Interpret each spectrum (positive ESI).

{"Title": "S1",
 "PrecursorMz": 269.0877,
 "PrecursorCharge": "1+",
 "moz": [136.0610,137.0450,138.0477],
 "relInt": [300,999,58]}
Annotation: C10H12N4O5, seen as [M+H]+; assigned to Inosine, O=c1nc[nH]c2c1ncn2C1OC(CO)C(O)C1O. Class: Purine nucleosides. Estimated probability 0.91. Eluted at 0.9 min.
Ranked candidates for C10H12N4O5 [M+H]+: Inosine, O=c1nc[nH]c2c1ncn2C1OC(CO)C(O)C1O, p=91%; something else, p=9%
Peak formulas, by exact mass: 137.0450 C5H5N4O+; 136.0610 C4H10NO4+

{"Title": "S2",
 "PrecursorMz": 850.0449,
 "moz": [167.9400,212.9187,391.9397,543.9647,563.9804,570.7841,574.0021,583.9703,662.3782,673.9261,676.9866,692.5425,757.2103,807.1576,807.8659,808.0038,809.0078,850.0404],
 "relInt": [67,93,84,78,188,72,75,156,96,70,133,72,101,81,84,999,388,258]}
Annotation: No confident match or formula. Eluted at 1.4 min.

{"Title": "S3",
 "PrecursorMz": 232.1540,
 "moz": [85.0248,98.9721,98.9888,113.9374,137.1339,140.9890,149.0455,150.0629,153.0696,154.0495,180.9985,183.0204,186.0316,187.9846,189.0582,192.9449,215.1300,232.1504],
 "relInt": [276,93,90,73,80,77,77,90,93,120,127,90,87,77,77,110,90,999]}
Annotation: Unassigned. Eluted at 1.5 min.

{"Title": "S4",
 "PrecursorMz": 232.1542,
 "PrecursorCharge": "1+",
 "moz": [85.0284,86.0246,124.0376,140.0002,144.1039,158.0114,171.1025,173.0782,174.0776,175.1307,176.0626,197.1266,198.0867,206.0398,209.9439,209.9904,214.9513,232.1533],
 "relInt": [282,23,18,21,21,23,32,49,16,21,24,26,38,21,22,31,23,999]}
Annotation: The ion is C11H22NO4+. Estimated probability 0.98. Eluted at 1.6 min.
Peak formulas, by exact mass: 232.1533 precursor; 171.1025 C9H15O3+ (C2H7NO lost); 86.0246 C3H4NO2+; 85.0284 C4H5O2+

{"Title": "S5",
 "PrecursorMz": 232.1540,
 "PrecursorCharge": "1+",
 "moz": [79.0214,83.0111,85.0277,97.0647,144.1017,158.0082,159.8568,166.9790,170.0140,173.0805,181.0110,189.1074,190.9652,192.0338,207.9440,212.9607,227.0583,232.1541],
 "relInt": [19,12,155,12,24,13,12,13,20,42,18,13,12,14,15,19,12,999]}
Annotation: acylcarnitine; CAR 4:0; C11H21NO4; [M+H]+. The spectrum gives chain length, not branching or attachment site. Eluted at 1.6 min.
Peak formulas, by exact mass: 232.1541 precursor; 173.0805 C8H13O4+ (C3H9N lost); 144.1017 C7H14NO2+ (C4H8O2 lost); 97.0647 C6H9O+; 85.0277 C4H5O2+

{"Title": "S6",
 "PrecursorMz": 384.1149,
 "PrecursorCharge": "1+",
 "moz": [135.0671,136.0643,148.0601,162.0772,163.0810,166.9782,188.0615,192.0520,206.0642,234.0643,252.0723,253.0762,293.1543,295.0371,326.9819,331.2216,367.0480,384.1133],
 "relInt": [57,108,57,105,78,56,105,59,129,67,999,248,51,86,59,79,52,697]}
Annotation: Formula C14H17N5O8, ion [M+H]+. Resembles S-N6-succinyladenosine (O=C(O)CC(Nc1ncnc2c1ncn2C1OC(CO)C(O)C1O)C(=O)O) but not peak for peak; possibly an isomer. (Nucleosides, nucleotides, and analogues > Purine nucleosides). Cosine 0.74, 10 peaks. Eluted at 1.7 min.
Peak formulas, by exact mass: 384.1133 precursor; 252.0723 C9H10N5O4+; 192.0520 C7H6N5O2+; 148.0601 C5H10NO4+

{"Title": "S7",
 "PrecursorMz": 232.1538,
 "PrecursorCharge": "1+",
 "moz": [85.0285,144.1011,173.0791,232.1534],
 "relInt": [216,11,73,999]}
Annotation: acylcarnitine; CAR 4:0; C11H21NO4; [M+H]+. Eluted at 1.7 min.
Peak formulas, by exact mass: 232.1534 precursor; 144.1011 C7H14NO2+ (C4H8O2 lost); 85.0285 C4H5O2+

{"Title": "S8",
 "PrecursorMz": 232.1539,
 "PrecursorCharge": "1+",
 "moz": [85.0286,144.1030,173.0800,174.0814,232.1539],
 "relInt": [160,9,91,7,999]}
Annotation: The ion is C11H22NO4+. Class: Fatty Acyls. Estimated probability 1.00. Eluted at 1.7 min.
Peak formulas, by exact mass: 232.1539 precursor; 173.0800 C8H13O4+ (C3H9N lost); 144.1030 C7H14NO2+ (C4H8O2 lost); 85.0286 C4H5O2+

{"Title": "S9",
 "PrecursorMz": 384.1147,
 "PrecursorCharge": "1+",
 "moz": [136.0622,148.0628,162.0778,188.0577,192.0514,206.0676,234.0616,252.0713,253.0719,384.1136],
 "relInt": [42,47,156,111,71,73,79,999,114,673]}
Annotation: [M+H]+ of S-N6-succinyladenosine (C14H17N5O8); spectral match. O=C(O)CC(Nc1ncnc2c1ncn2C1OC(CO)C(O)C1O)C(=O)O. (Nucleosides, nucleotides, and analogues / Purine nucleosides). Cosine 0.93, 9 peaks. Eluted at 1.8 min.
Peak formulas, by exact mass: 384.1136 precursor; 206.0676 C8H8N5O2+; 162.0778 C7H8N5+; 136.0622 C5H6N5+ protonated adenine

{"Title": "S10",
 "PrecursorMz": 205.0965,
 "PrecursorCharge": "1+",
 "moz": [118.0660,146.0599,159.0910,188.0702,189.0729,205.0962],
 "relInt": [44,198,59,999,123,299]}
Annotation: Neutral formula C11H12N2O2 ([M+H]+); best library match Tryptophan, SMILES NC(Cc1c[nH]c2ccccc12)C(=O)O. The isomer O=C(O)CNCc1c[nH]c2ccccc12 fits about as well. Class: Organoheterocyclic compounds / Indoles and derivatives. Eluted at 1.8 min.
Peak formulas, by exact mass: 205.0962 precursor; 188.0702 C11H10NO2+ (NH3 lost); 159.0910 C10H11N2+ (CH2O2 lost); 146.0599 C9H8NO+ (C2H5NO lost); 118.0660 C8H8N+ (C3H5NO2 lost)

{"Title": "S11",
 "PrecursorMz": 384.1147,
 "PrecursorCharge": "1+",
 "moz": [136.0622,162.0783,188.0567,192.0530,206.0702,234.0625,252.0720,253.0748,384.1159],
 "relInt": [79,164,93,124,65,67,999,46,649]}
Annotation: S-N6-succinyladenosine, C14H17N5O8, [M+H]+, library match (level 2). SMILES O=C(O)CC(Nc1ncnc2c1ncn2C1OC(CO)C(O)C1O)C(=O)O. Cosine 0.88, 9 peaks. Eluted at 1.8 min.
Peak formulas, by exact mass: 384.1159 precursor; 252.0720 C9H10N5O4+; 234.0625 C9H8N5O3+; 206.0702 C13H8N3+; 192.0530 C9H8N2O3+•; 162.0783 C7H8N5+; 136.0622 C5H6N5+ protonated adenine

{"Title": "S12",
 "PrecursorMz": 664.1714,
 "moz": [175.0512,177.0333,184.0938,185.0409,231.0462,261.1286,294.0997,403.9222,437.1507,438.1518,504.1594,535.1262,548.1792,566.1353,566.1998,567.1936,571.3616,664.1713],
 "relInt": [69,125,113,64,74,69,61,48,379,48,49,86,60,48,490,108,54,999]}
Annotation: No confident match or formula. Eluted at 1.8 min.

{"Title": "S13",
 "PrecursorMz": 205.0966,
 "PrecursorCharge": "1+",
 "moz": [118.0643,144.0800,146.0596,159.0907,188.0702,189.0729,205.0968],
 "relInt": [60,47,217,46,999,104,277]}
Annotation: Neutral formula C11H12N2O2 ([M+H]+); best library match Tryptophan, SMILES NC(Cc1c[nH]c2ccccc12)C(=O)O. The isomer O=C(O)CNCc1c[nH]c2ccccc12 fits about as well. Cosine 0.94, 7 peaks. Eluted at 1.8 min.
Peak formulas, by exact mass: 205.0968 precursor; 188.0702 C11H10NO2+ (NH3 lost); 159.0907 C10H11N2+ (CH2O2 lost); 146.0596 C9H8NO+ (C2H5NO lost); 144.0800 C10H10N+ (CH3NO2 lost); 118.0643 C8H8N+ (C3H5NO2 lost)

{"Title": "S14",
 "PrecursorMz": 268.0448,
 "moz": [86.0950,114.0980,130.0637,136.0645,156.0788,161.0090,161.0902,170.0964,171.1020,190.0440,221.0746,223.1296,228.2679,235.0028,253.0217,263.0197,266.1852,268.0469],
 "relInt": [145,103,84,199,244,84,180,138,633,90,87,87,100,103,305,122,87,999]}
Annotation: No annotation. Eluted at 1.9 min.

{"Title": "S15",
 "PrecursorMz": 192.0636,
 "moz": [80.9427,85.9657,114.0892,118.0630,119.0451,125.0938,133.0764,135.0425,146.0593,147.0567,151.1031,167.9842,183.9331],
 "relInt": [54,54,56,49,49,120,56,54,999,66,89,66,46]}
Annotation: Unassigned. Eluted at 1.9 min.

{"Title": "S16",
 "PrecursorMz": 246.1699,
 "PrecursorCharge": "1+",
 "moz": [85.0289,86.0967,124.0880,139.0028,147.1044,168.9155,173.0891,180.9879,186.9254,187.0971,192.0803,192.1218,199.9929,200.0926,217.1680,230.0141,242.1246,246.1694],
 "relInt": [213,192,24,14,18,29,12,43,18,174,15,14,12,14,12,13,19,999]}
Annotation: The ion is C12H24NO4+. Estimated probability 0.94. Eluted at 2.0 min.
Peak formulas, by exact mass: 246.1694 precursor; 192.1218 C8H18NO4+ (C4H6 lost); 187.0971 C9H15O4+ (C3H9N lost); 86.0967 C5H12N+; 85.0289 C4H5O2+

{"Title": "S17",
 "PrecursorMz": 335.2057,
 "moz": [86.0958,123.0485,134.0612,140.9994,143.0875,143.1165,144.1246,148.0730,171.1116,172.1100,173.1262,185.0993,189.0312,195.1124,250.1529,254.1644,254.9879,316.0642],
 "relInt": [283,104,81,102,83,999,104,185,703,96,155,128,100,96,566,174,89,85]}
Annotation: No annotation. Eluted at 2.0 min.

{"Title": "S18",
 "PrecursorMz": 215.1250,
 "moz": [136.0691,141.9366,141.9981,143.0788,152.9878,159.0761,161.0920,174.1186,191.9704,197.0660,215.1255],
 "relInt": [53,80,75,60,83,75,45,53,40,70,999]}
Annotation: Not annotated. Eluted at 2.1 min.

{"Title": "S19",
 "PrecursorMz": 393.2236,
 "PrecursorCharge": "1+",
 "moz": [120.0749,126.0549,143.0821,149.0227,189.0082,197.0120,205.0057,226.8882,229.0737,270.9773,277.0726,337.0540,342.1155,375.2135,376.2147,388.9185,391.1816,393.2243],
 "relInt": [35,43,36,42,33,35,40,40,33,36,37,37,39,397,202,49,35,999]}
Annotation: The ion is C20H34NaO6+. Estimated probability 0.95. Eluted at 2.6 min.
Ranked candidates for C20H34O6 [M+Na]+: 6-keto-PGF1a, CCCCCC(O)C=CC1C(O)CC(O)C1CC(=O)CCCCC(=O)O, p=26%; CCCCCC=CCC(O)C=CC(O)C1CC(O)C(CCCC(=O)O)O1, p=8%; 19R-Hydroxy-PGE1, CC(O)CCCC(O)C=CC1C(O)CC(=O)C1CCCCCCC(=O)O, p=4%; something else, p=62%
Peak formulas, by exact mass: 393.2243 precursor; 375.2135 C20H32NaO5+ (H2O lost); 149.0227 C8H5O3+

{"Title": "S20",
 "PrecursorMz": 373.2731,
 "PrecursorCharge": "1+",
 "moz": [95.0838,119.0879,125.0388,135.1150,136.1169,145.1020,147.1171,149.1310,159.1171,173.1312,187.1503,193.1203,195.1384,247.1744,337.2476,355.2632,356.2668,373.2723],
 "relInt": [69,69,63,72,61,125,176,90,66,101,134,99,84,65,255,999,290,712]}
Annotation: The ion is C24H37O3+. Class: Steroids and steroid derivatives. Estimated probability 1.00. Eluted at 2.9 min.
Ranked candidates: Muricholic acid, CC(CCC(=O)O)C1CCC2C3C(O)C(O)C4CC(O)CCC4(C)C3CCC12C as [M+H-2H2O]+, p=7%; 3beta,6beta-Dihydroxychol-4-en-24-oic Acid, CC(CCC(=O)O)C1CCC2C3CC(O)C4=CC(O)CCC4(C)C3CCC12C as [M+H-H2O]+, p=4%; something else, p=89%
Peak formulas, by exact mass: 373.2723 precursor; 355.2632 C24H35O2+ (H2O lost); 195.1384 C12H19O2+; 173.1312 C13H17+; 159.1171 C12H15+; 147.1171 C11H15+; 145.1020 C11H13+

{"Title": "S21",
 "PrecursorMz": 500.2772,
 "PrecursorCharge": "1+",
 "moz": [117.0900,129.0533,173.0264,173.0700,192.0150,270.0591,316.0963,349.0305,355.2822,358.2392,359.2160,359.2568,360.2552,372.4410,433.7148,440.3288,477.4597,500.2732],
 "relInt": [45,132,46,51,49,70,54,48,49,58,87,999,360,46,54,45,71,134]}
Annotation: lysophosphatidylethanolamine; LPE 20:5; C25H42NO7P; [M+H]+. Eluted at 3.7 min.
Peak formulas, by exact mass: 360.2552 C22H34NO3+; 359.2568 C23H35O3+; 358.2392 C22H32NO3+; 355.2822 C21H39O4+; 316.0963 C13H19NO6P+; 129.0533 C6H9O3+; 117.0900 C6H13O2+

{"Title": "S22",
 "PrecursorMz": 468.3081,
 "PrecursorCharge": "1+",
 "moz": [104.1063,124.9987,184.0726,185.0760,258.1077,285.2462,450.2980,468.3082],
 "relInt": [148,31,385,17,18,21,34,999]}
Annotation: Lipid: LPC 14:0 (C22H46NO7P, [M+H]+). Eluted at 3.7 min.
Peak formulas, by exact mass: 468.3082 precursor; 450.2980 C22H45NO6P+ (H2O lost); 184.0726 C5H15NO4P+; 124.9987 C2H6O4P+; 104.1063 C5H14NO+

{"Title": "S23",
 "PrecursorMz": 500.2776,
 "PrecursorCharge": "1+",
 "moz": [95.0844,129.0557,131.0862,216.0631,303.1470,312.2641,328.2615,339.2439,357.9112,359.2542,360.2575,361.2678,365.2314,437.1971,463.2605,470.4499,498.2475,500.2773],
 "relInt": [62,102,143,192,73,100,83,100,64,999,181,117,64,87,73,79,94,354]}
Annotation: Fragments are those of a lysophosphatidylethanolamine. Mass fits LPE 20:5, C25H42NO7P, as [M+H]+. Eluted at 3.7 min.
Peak formulas, by exact mass: 500.2773 precursor; 328.2615 C22H34NO+; 216.0631 C5H15NO6P+; 131.0862 C10H11+; 129.0557 C6H9O3+; 95.0844 C7H11+

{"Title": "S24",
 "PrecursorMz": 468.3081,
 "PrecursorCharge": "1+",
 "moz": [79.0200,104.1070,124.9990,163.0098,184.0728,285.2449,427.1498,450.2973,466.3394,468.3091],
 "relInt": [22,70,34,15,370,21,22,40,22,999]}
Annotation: Lipid: LPC 14:0 (C22H46NO7P, [M+H]+). Eluted at 3.7 min.
Peak formulas, by exact mass: 468.3091 precursor; 450.2973 C22H45NO6P+ (H2O lost); 184.0728 C5H15NO4P+; 124.9990 C2H6O4P+; 104.1070 C5H14NO+

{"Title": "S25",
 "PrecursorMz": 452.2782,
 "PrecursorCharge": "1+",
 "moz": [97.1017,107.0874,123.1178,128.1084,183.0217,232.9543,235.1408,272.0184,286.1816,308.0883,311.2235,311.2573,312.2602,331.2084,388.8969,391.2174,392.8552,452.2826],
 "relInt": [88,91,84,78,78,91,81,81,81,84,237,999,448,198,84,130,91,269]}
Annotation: Level 3: LPE 16:1 | C21H42NO7P | [M+H]+. Eluted at 3.7 min.
Peak formulas, by exact mass: 311.2573 C19H35O3+; 311.2235 C18H31O4+; 286.1816 C18H24NO2+; 123.1178 C9H15+; 97.1017 C7H13+

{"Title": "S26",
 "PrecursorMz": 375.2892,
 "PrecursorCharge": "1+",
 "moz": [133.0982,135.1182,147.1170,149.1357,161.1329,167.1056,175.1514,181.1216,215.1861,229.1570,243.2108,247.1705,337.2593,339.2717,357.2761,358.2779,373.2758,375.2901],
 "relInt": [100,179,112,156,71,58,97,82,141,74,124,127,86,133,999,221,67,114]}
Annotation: The ion is C24H39O3+. Class: Steroids and steroid derivatives. Estimated probability 1.00. Eluted at 3.8 min.
Peak formulas, by exact mass: 375.2901 precursor; 357.2761 C24H37O2+ (H2O lost); 247.1705 C16H23O2+; 243.2108 C18H27+; 229.1570 C16H21O+; 181.1216 C11H17O2+; 167.1056 C10H15O2+; 161.1329 C12H17+; 147.1170 C11H15+

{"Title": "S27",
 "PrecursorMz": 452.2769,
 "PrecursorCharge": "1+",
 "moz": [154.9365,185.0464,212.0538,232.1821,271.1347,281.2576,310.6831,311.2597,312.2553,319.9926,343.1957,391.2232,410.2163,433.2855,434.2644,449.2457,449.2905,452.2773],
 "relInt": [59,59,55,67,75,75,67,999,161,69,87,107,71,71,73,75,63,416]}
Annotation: LPE 16:1, C21H42NO7P, [M+H]+; lysophosphatidylethanolamine by its class-specific fragments. Eluted at 3.8 min.
Peak formulas, by exact mass: 452.2773 precursor; 434.2644 C21H41NO6P+ (H2O lost); 391.2232 C19H36O6P+ (C2H7NO lost); 312.2553 C18H34NO3+; 311.2597 C19H35O3+; 154.9365 CO7P+

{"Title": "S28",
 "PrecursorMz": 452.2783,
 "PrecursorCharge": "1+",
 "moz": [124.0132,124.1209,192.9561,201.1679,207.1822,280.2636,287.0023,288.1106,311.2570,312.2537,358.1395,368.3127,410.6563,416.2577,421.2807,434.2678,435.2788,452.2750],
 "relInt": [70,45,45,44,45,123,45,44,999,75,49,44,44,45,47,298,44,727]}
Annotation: lysophosphatidylethanolamine; LPE 16:1; C21H42NO7P; [M+H]+. Eluted at 3.8 min.
Peak formulas, by exact mass: 452.2750 precursor; 434.2678 C21H41NO6P+ (H2O lost); 416.2577 C21H39NO5P+ (2 H2O lost); 312.2537 C18H34NO3+; 311.2570 C19H35O3+; 280.2636 C18H34NO+

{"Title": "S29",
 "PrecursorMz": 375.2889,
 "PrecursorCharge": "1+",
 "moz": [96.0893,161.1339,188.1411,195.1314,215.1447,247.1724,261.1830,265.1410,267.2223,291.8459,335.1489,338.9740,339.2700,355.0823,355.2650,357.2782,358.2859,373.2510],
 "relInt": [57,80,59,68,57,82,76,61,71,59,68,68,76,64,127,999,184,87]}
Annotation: The ion is C24H39O3+. Estimated probability 1.00. Eluted at 3.8 min.
Peak formulas, by exact mass: 358.2859 C24H38O2+•; 357.2782 C24H37O2+ (H2O lost); 339.2700 C24H35O+ (2 H2O lost); 261.1830 C17H25O2+

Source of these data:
Organism: Mus musculus
MS platform: maXis
Project: CalTech murine model autism study
MassIVE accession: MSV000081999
